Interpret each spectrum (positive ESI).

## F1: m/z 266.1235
peaks = {248.113: (1.00, "C10H18NO6+ loss of H2O"), 230.104: 0.55, 128.069: (0.50, "C6H10NO2+"), 98.059: (0.31, "C5H8NO+"), 200.128: 0.21, 97.029: (0.20, "C5H5O2+"), 182.081: (0.19, "C9H12NO3+ loss of CH8O4"), 212.090: 0.17, 87.044: (0.16, "C4H7O2+"), 194.082: 0.16, 116.071: (0.15, "C5H10NO2+"), 90.054: (0.14, "C3H8NO2+"), 86.060: (0.13, "C4H8NO+"), 126.056: 0.11}
Assignment: Ion C10H20NO7+, likely [M+H]+ of C10H19NO7; structure open. Likely class: Carboxylic acids and derivatives. tR 0.3 min.
Chance of each structure for C10H19NO7 [M+H]+: 1-[(3-carboxypropyl)amino]-1-deoxy-fructofuranose, O=C(O)CCCNCC1(O)OC(CO)C(O)C1O 0.30; O=C(O)CCCNCC1(O)OCC(O)C(O)C1O 0.09; O=C(O)CCCNC1C(O)OC(CO)C(O)C1O 0.06; O=C(O)CCCNCC(=O)C(O)C(O)C(O)CO 0.04; O=C(O)CCCNCC1OC(O)(CO)C(O)C1O 0.03; something else 0.48

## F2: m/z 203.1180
peaks = {174.091: (1.00, "C11H12NO+ loss of CH3N"), 159.068: (0.72, "C10H9NO+•"), 186.092: (0.61, "C12H12NO+ loss of NH3"), 171.068: (0.28, "C11H9NO+•"), 160.073: 0.17, 170.060: 0.13, 146.059: (0.12, "C9H8NO+ loss of C3H7N"), 175.094: 0.10, 146.096: 0.10, 184.076: 0.09, 157.089: 0.09, 168.081: (0.07, "C12H10N+ loss of H2O + NH3"), 154.064: (0.07, "C11H8N+ loss of CH7NO"), 129.070: (0.06, "C10H9+ loss of C2H6N2O")}
Assignment: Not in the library, but it fragments like Tetrahydroharmine (COc1ccc2c3c([nH]c2c1)C(C)NCC3) offset by -14.0157 = -CH2. So [M+H]+ of C12H14N2O. Probably one CH2 fewer (demethylated form or lower homolog); the site is not known. The link is tentative. tR 0.5 min.

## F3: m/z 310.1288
peaks = {120.080: (1.00, "C8H10N+"), 160.075: (0.47, "C10H10NO+"), 132.080: (0.44, "C9H10N+"), 264.121: (0.36, "C14H18NO4+ loss of CH2O2"), 292.116: (0.21, "C15H18NO5+ loss of H2O"), 151.037: 0.21, 136.075: (0.19, "C8H10NO+"), 130.068: 0.17, 161.070: 0.16, 91.054: (0.15, "C7H7+"), 246.116: 0.15, 144.078: 0.14, 105.069: (0.11, "C8H9+"), 143.060: 0.11}
Assignment: The ion is C15H20NO6+. tR 0.5 min.
Chance of each structure for C15H21NO7 [M+H-H2O]+: O=CC(NC(Cc1ccccc1)C(=O)O)C(O)C(O)C(O)CO 0.27; something else 0.73

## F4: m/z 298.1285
peaks = {120.080: (1.00, "C8H10N+"), 166.086: (0.39, "C9H12NO2+"), 234.112: (0.33, "C13H16NO3+ loss of CH2O2 + H2O"), 131.055: 0.14, 144.081: (0.09, "C10H10N+"), 235.118: 0.09, 132.079: 0.09, 280.117: (0.07, "C14H18NO5+ loss of H2O"), 262.108: 0.07, 130.065: (0.07, "C9H8N+"), 162.093: 0.06, 121.082: 0.06, 103.054: (0.05, "C8H7+"), 216.101: (0.05, "C13H14NO2+ loss of CH6O4")}
Assignment: Ion C14H20NO6+, likely [M+H]+ of C14H19NO6; structure open. tR 0.6 min.
Chance of each structure for C14H19NO6 [M+H]+: O=C(O)C(Cc1ccccc1)NCC1(O)OCC(O)C1O 0.28; O=CC(NC(Cc1ccccc1)C(=O)O)C(O)C(O)CO (in silico) 0.05; O=C(O)C(Cc1ccccc1)N=CC(O)C(O)C(O)CO (in silico) 0.03; something else 0.64

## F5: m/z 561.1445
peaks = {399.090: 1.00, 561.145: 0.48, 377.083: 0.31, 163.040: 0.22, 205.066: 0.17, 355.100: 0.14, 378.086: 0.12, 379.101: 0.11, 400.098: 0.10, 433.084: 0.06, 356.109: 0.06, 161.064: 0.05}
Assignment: Not annotated. tR 1.9 min.

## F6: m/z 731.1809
peaks = {377.085: 1.00, 378.087: 0.18, 163.038: (0.10, "C9H7O3+"), 379.089: 0.04, 374.076: 0.02}
Assignment: The ion is C32H36NaO18+. tR 2.1 min.

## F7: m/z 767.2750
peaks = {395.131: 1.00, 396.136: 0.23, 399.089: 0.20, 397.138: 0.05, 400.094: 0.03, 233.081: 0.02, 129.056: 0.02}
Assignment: The ion is C34H48NaO18+. tR 2.7 min.

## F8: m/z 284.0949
peaks = {131.049: (1.00, "C9H7O+"), 103.054: (0.24, "C8H7+"), 163.074: (0.15, "C10H11O2+"), 132.052: 0.10}
Assignment: The ion is C13H18NO4S+. Likely class: Carboxylic acids and derivatives. tR 2.8 min.

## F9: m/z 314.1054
peaks = {161.059: (1.00, "C10H9O2+"), 133.064: (0.47, "C9H9O+"), 193.086: (0.25, "C11H13O3+"), 105.069: (0.18, "C8H9+"), 162.063: 0.10, 143.059: 0.06, 115.053: (0.05, "C9H7+"), 134.068: 0.04, 194.090: 0.03, 284.185: 0.03, 131.048: 0.02, 266.176: 0.02, 118.041: 0.02}
Assignment: The ion is C14H20NO5S+. tR 3.0 min.

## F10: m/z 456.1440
peaks = {149.059: (1.00, "C9H9O2+"), 131.048: (0.90, "C9H7O+"), 162.022: (0.68, "C5H8NO3S+"), 179.048: 0.60, 180.088: (0.38, "C9H12N2O2+•"), 103.054: (0.24, "C8H7+"), 308.090: 0.21, 161.060: 0.19, 233.057: 0.18, 132.053: 0.14, 130.049: (0.13, "C5H8NO3+"), 150.063: 0.12, 144.012: (0.10, "C5H6NO2S+"), 142.032: (0.10, "C6H8NOS+")}
Assignment: Ion C19H26N3O8S+, likely [M+H]+ of C19H25N3O8S; structure open. Likely class: Carboxylic acids and derivatives. tR 3.1 min.
Chance of each structure for C19H25N3O8S [M+H]+: NC(CCC(=O)NC(CSC(CC=O)c1ccccc1O)C(=O)NCC(=O)O)C(=O)O 0.31; O=C(O)CNC(=O)C(CS)NC(=O)CCC(NC(Cc1ccccc1)C(=O)O)C(=O)O 0.08; something else 0.61

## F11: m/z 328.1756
peaks = {135.116: (1.00, "C10H15+"), 310.165: (0.46, "C16H24NO5+ loss of H2O"), 254.102: (0.28, "C12H16NO5+ loss of C4H10O"), 188.055: (0.10, "C7H10NO5+"), 136.120: 0.10, 328.175: (0.09, "C16H26NO6+ (precursor)"), 107.085: (0.08, "C8H11+"), 311.167: 0.07, 194.081: 0.03, 93.069: 0.03, 255.105: 0.03, 158.044: 0.02, 282.169: 0.02, 216.085: 0.02}
Assignment: Ion C16H26NO6+, likely [M+H]+ of C16H25NO6; structure open. tR 3.1 min.

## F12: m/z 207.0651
peaks = {149.023: (1.00, "C8H5O3+ loss of C3H6O"), 119.048: (0.99, "C8H7O+ loss of C3H4O3"), 147.043: (0.89, "C9H7O2+ loss of C2H4O2"), 91.054: (0.66, "C7H7+"), 192.042: (0.57, "C10H8O4+•"), 132.021: 0.41, 118.040: (0.33, "C8H6O+•"), 164.046: (0.30, "C9H8O3+•"), 135.043: (0.29, "C8H7O2+ loss of C3H4O2"), 175.038: (0.27, "C10H7O3+ loss of CH4O"), 179.069: (0.25, "C10H11O3+ loss of CO"), 121.027: (0.23, "C7H5O2+ loss of C4H6O2"), 146.035: 0.19, 163.038: (0.17, "C9H7O3+ loss of C2H4O")}
Assignment: The ion is C11H11O4+. tR 3.1 min.

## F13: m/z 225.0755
peaks = {147.044: (1.00, "C9H7O2+ coumaroyl acylium"), 119.048: (0.89, "C8H7O+"), 149.023: (0.71, "C8H5O3+ loss of C3H8O2"), 192.042: (0.62, "C10H8O4+•"), 175.039: (0.56, "C10H7O3+ loss of CH6O2"), 91.054: (0.55, "C7H7+ benzyl/tropylium"), 164.047: (0.33, "C9H8O3+•"), 179.071: (0.25, "C10H11O3+ loss of CH2O2"), 207.064: (0.25, "C11H11O4+ loss of H2O"), 132.020: 0.24, 118.040: (0.23, "C8H6O+•"), 135.044: (0.15, "C8H7O2+ loss of C3H6O3"), 146.037: (0.14, "C9H6O2+•"), 121.028: (0.12, "C7H5O2+")}
Assignment: C11H12O5, seen as [M+H]+. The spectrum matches Sinapic acid, COc1cc(C=CC(=O)O)cc(OC)c1O (MSI level 2). tR 3.1 min.

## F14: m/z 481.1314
peaks = {481.132: (1.00, "C20H26NaO12+ (precursor)"), 437.141: (0.99, "C19H26NaO10+ loss of CO2"), 232.070: (0.71, "C11H13NaO4+•"), 233.076: 0.37, 395.132: 0.23, 438.145: 0.21, 161.062: 0.17, 136.075: 0.16, 271.041: (0.13, "C9H12NaO8+"), 120.081: 0.08, 227.052: (0.08, "C8H12NaO6+"), 234.073: 0.05, 377.116: 0.05, 162.065: 0.05}
Assignment: Ion C20H26NaO12+, likely [M+Na]+ of C20H26O12; structure open. tR 3.3 min.
Chance of each structure for C20H26O12 [M+Na]+: COc1cc(C=CCO)cc(OC)c1OC1OC(COC(=O)CC(=O)O)C(O)C(O)C1O (in silico) 0.20; something else 0.80

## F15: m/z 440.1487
peaks = {133.064: (1.00, "C9H9O+"), 179.047: 0.27, 162.021: (0.22, "C5H8NO3S+"), 308.091: 0.12, 233.060: (0.12, "C16H9O2+"), 105.070: (0.11, "C8H9+"), 134.067: 0.09, 130.049: (0.06, "C5H8NO3+"), 142.032: (0.06, "C6H8NOS+"), 144.012: (0.05, "C5H6NO2S+"), 76.021: (0.05, "C2H6NS+"), 116.017: 0.03, 245.060: 0.03, 180.052: 0.02}
Assignment: Ion C19H26N3O7S+, likely [M+H]+ of C19H25N3O7S; structure open. Likely class: Carboxylic acids and derivatives. tR 3.4 min.
Chance of each structure for C19H25N3O7S [M+H]+: O=C(O)CNC(=O)C(CS)NC(=O)CCC(NCC=Cc1ccc(O)cc1)C(=O)O (in silico) 0.18; NC(CCC(=O)NC(CSC(CC=O)c1ccccc1)C(=O)NCC(=O)O)C(=O)O 0.13; NC(CCC(=O)NC(CSCC=Cc1ccc(O)cc1)C(=O)NCC(=O)O)C(=O)O 0.09; something else 0.60

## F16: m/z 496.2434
peaks = {496.243: (1.00, "C27H34N3O6+ (precursor)"), 425.169: (0.33, "C23H25N2O6+ loss of C4H9N"), 479.218: (0.18, "C27H31N2O6+ loss of NH3"), 323.090: (0.15, "C19H15O5+"), 426.173: 0.11, 112.112: (0.11, "C7H14N+"), 129.138: (0.11, "C7H17N2+"), 408.142: (0.07, "C23H22NO6+ loss of C4H12N2"), 380.152: (0.07, "C25H20N2O2+•"), 136.074: 0.07, 480.223: 0.05, 147.043: (0.04, "C9H7O2+"), 201.054: (0.04, "C12H9O3+"), 409.146: 0.04}
Assignment: Ion C27H34N3O6+, likely [M+H]+ of C27H33N3O6; structure open. tR 3.4 min.
Chance of each structure for C27H33N3O6 [M+H]+: COc1ccc2cc1Oc1cc(cc(OC)c1O)C=CC(=O)NCCCCNCCCNC(=O)C=C2 0.11; COc1cc2cc(OC)c1C=CC(=O)NCCCCNCCCNC(=O)C=Cc1ccc(O)c(c1)O2 0.09; COc1c2ccc(c1OC)Oc1cc(ccc1O)C=CC(=O)NCCCNCCCCNC(=O)C=C2 0.08; something else 0.72

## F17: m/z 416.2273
peaks = {216.122: (1.00, "C10H18NO4+"), 202.107: (0.43, "C9H16NO4+"), 159.065: (0.31, "C7H11O4+"), 123.117: (0.24, "C9H15+"), 416.229: (0.23, "C20H34NO8+ (precursor)"), 145.048: 0.14, 217.126: 0.13, 102.091: (0.07, "C5H12NO+"), 115.037: 0.06, 242.139: (0.06, "C12H20NO4+"), 176.092: (0.05, "C7H14NO4+"), 81.072: 0.04, 99.044: 0.04, 203.107: 0.03}
Assignment: Ion C20H34NO8+, likely [M+H]+ of C20H33NO8; structure open. tR 3.4 min.
Chance of each structure for C20H33NO8 [M+H]+: COC(=O)CCC(=O)OCCN1C(C)(C)CC(OC(=O)CCC(=O)O)CC1(C)C (in silico) 0.17; something else 0.83

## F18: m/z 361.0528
peaks = {147.044: (1.00, "C9H7O2+"), 215.016: (0.28, "C6H8NaO7+"), 169.026: (0.13, "C9H6NaO2+"), 119.047: 0.10, 148.047: 0.08, 120.081: 0.05, 136.073: 0.05, 141.102: 0.04, 197.079: 0.03, 130.066: 0.03, 135.078: 0.03, 213.126: 0.03, 169.099: 0.03, 110.070: 0.03}
Assignment: Ion C15H14NaO9+, likely [M+Na]+ of C15H14O9; structure open. tR 3.5 min.
Chance of each structure for C15H14O9 [M+Na]+: 2-O-acetyl-trans-coutaric acid, CC(=O)OC(C(=O)O)C(OC(=O)C=Cc1ccc(O)cc1)C(=O)O 0.10; O=C(O)CC(C(=O)O)C(OC(=O)C=Cc1ccc(O)cc1)C(=O)O 0.07; O=C(O)CC(CC(=O)O)(OC(=O)C=Cc1ccc(O)cc1)C(=O)O (in silico) 0.04; something else 0.79

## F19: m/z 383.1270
peaks = {133.064: (1.00, "C9H9O+"), 105.069: (0.14, "C8H9+"), 130.049: (0.12, "C5H8NO3+"), 251.069: 0.12, 122.027: (0.11, "C3H8NO2S+"), 134.067: 0.08, 234.043: (0.07, "C8H12NO5S+"), 188.037: (0.05, "C7H10NO3S+"), 84.044: (0.05, "C4H6NO+"), 142.032: 0.03, 136.074: 0.03}
Assignment: Ion C17H23N2O6S+, likely [M+H]+ of C17H22N2O6S; structure open. tR 3.5 min.
Chance of each structure for C17H22N2O6S [M+H]+: O=C(CCC(NCC=Cc1ccc(O)cc1)C(=O)O)NC(CS)C(=O)O (in silico) 0.19; NC(CCC(=O)NC(CSCC=Cc1ccc(O)cc1)C(=O)O)C(=O)O 0.14; something else 0.67

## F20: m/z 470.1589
peaks = {131.048: (1.00, "C9H7O+"), 163.075: (0.23, "C10H11O2+"), 179.048: 0.20, 162.022: (0.13, "C5H8NO3S+"), 308.091: 0.12, 132.052: 0.11, 103.054: (0.10, "C8H7+"), 233.058: 0.08, 164.078: 0.03, 130.049: 0.03, 144.011: 0.03, 291.066: 0.02}
Assignment: Ion C20H28N3O8S+, likely [M+H]+ of C20H27N3O8S; structure open. tR 3.5 min.
Chance of each structure for C20H27N3O8S [M+H]+: COc1cc(C=CCSCC(NC(=O)CCC(N)C(=O)O)C(=O)NCC(=O)O)ccc1O 0.23; COc1cc(C=CCNC(CCC(=O)NC(CS)C(=O)NCC(=O)O)C(=O)O)ccc1O (in silico) 0.05; something else 0.72

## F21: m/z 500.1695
peaks = {161.059: (1.00, "C10H9O2+"), 193.085: (0.32, "C11H13O3+"), 133.064: (0.24, "C9H9O+"), 179.048: 0.17, 162.063: 0.12, 308.091: 0.11, 162.022: (0.10, "C5H8NO3S+"), 233.059: 0.07, 105.070: (0.06, "C8H9+"), 194.089: 0.04, 143.059: 0.02, 130.050: 0.02, 134.068: 0.02}
Assignment: Ion C21H30N3O9S+, likely [M+H]+ of C21H29N3O9S; structure open. Likely class: Carboxylic acids and derivatives. tR 3.5 min.
Chance of each structure for C21H29N3O9S [M+H]+: S-sinapylglutathione, COc1cc(C=CCSCC(NC(=O)CCC(N)C(=O)O)C(=O)NCC(=O)O)cc(OC)c1O 0.43; sinapyl-glutathione, COc1cc(C=CCNC(CCC(=O)NC(CS)C(=O)NCC(=O)O)C(=O)O)cc(OC)c1O 0.06; something else 0.51

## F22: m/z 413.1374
peaks = {131.049: (1.00, "C9H7O+"), 163.075: (0.20, "C10H11O2+ (*CC=Cc1ccc(O)c(OC)c1)"), 103.054: (0.11, "C8H7+"), 251.069: 0.11, 132.052: 0.10, 122.027: (0.06, "C3H8NO2S+"), 130.049: (0.06, "C5H8NO3+"), 234.042: (0.04, "C8H12NO5S+ (*C(CCC(=O)NC(CS)C(=O)O)C(=O)O)"), 188.038: (0.03, "C7H10NO3S+"), 164.078: 0.02}
Assignment: C18H24N2O7S, [M+H]+, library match (level 2). SMILES COc1cc(C=CCNC(CCC(=O)NC(CS)C(=O)O)C(=O)O)ccc1O. tR 3.6 min.

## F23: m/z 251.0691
peaks = {84.044: (1.00, "C4H6NO+"), 142.031: (0.43, "C6H8NOS+"), 130.048: 0.35, 102.053: 0.16, 234.042: (0.12, "C8H12NO5S+ loss of NH3"), 76.023: 0.10, 122.026: (0.08, "C3H8NO2S+"), 188.039: 0.08, 110.065: 0.07, 129.071: 0.05, 157.113: 0.05}
Assignment: [M+H]+, C8H14N2O5S, NC(CCC(=O)NC(CS)C(=O)O)C(=O)O, gamma-Glutamylcysteine [level 2]. tR 3.6 min.

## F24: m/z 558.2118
peaks = {179.048: 1.00, 149.059: (0.83, "C9H9O2+"), 308.091: (0.72, "C10H18N3O6S+"), 162.021: (0.52, "C5H8NO3S+"), 233.059: 0.40, 309.092: 0.12, 130.049: (0.10, "C5H8NO3+"), 291.065: 0.09, 245.059: 0.09, 150.065: 0.08, 144.010: (0.08, "C5H6NO2S+"), 180.048: (0.07, "C9H10NOS+"), 163.021: (0.06, "C9H7OS+"), 76.022: (0.06, "C2H6NS+")}
Assignment: Ion C24H36N3O10S+, likely [M+H]+ of C24H35N3O10S; structure open. Likely class: Carboxylic acids and derivatives. tR 3.8 min.

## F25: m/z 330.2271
peaks = {284.186: (1.00, "C15H26NO4+ loss of C2H6O"), 266.175: (0.89, "C15H24NO3+ loss of C2H8O2"), 330.228: (0.58, "C17H32NO5+ (precursor)"), 312.217: (0.20, "C17H30NO4+ loss of H2O"), 210.111: 0.18, 194.154: (0.13, "C12H20NO+"), 267.177: 0.13, 224.165: (0.12, "C13H22NO2+"), 285.188: 0.12, 138.091: (0.09, "C8H12NO+"), 155.143: (0.07, "C10H19O+"), 211.117: 0.06, 228.125: 0.05, 240.195: (0.04, "C14H26NO2+ loss of C3H6O3")}
Assignment: Tentative composition C17H32NO5+. tR 3.9 min.

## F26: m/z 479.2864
peaks = {120.081: (1.00, "C8H10N+"), 233.165: (0.82, "C14H21N2O+"), 86.097: (0.38, "C5H12N+"), 219.134: (0.20, "C9H19N2O4+"), 261.158: (0.18, "C15H21N2O2+"), 234.167: 0.16, 161.060: (0.09, "C10H9O2+"), 121.085: 0.07, 262.164: 0.06, 136.078: 0.05, 110.070: 0.05, 199.179: (0.05, "C11H23N2O+"), 137.061: 0.05, 166.056: 0.05}
Assignment: Ion C24H39N4O6+, likely [M+H]+ of C24H38N4O6; structure open. tR 3.9 min.

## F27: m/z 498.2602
peaks = {177.054: (1.00, "C10H9O3+ feruloyl acylium"), 234.112: (0.54, "C13H16NO3+ (*CCCNC(=O)C=Cc1ccc(O)c(OC)c1)"), 322.213: (0.35, "C17H28N3O3+"), 498.259: (0.33, "C27H36N3O6+ (precursor)"), 145.028: (0.21, "C9H5O2+"), 178.058: 0.12, 235.115: 0.09, 149.059: 0.08, 305.186: (0.08, "C17H25N2O3+"), 251.069: 0.08, 323.215: 0.07, 248.128: 0.05, 122.027: 0.05, 130.049: 0.03}
Assignment: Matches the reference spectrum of Di-feruloyl-spermidine. Formula C27H35N3O6, ion [M+H]+, structure C(CCCNCCCNC(=O)C=Cc1ccc(O)c(OC)c1)NC(=O)C=Cc1ccc(O)c(OC)c1. tR 3.9 min.

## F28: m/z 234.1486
peaks = {201.115: (1.00, "C13H15NO+•"), 173.084: 0.42, 172.077: 0.32, 145.088: (0.26, "C10H11N+•"), 186.091: (0.17, "C12H12NO+ loss of C2H8O"), 157.088: (0.13, "C11H11N+•"), 216.140: 0.12, 188.106: (0.11, "C12H14NO+ loss of C2H6O"), 202.116: 0.10, 187.097: 0.07, 144.084: 0.05, 159.107: 0.03, 158.091: 0.03, 189.109: 0.03}
Assignment: The ion is C14H20NO2+. This ion alone may not settle the call. tR 4.0 min.

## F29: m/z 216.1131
peaks = {198.102: (1.00, "C12H12N3+ loss of H2O"), 197.094: (0.27, "C12H11N3+•"), 171.092: (0.15, "C11H11N2+ loss of CH3NO"), 216.113: (0.15, "C12H14N3O+ (precursor)"), 156.068: (0.13, "C10H8N2+•"), 183.078: (0.10, "C11H9N3+•"), 199.106: 0.10, 158.071: (0.04, "C9H8N3+ loss of C3H6O"), 119.060: (0.04, "C7H7N2+ loss of C5H7NO"), 186.102: 0.04, 157.075: 0.03, 182.073: 0.03, 134.070: 0.03, 169.076: 0.02}
Assignment: Ion C12H14N3O+, likely [M+H]+ of C12H13N3O; structure open. tR 4.0 min.

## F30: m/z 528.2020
peaks = {161.059: (1.00, "C10H9O2+"), 193.085: (0.37, "C11H13O3+"), 133.064: (0.20, "C9H9O+"), 207.079: 0.20, 162.064: 0.16, 233.060: 0.15, 336.127: 0.10, 190.052: (0.09, "C7H12NO3S+"), 144.013: (0.09, "CH6NO7+"), 194.091: 0.06, 105.070: (0.06, "C8H9+"), 104.071: 0.06, 130.051: 0.04, 143.055: 0.04}
Assignment: Ion C23H34N3O9S+, likely [M+H]+ of C23H33N3O9S; structure open. tR 4.1 min.
Chance of each structure for C23H33N3O9S [M+H]+: CCOC(=O)CNC(=O)C(CSCC=Cc1cc(OC)c(O)c(OC)c1)NC(=O)CCC(N)C(=O)O (in silico) 0.21; something else 0.79

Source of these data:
Source given for the study: food metagenome
Mass spectrometer: maXis
Method: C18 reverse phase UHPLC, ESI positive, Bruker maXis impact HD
Setting: liquid
Extract: ethanol-water (9:1)
Material: beverage
Food category: beverage_nonalcoholic
Dataset: GFOP - Food - Beverage - Data set 1
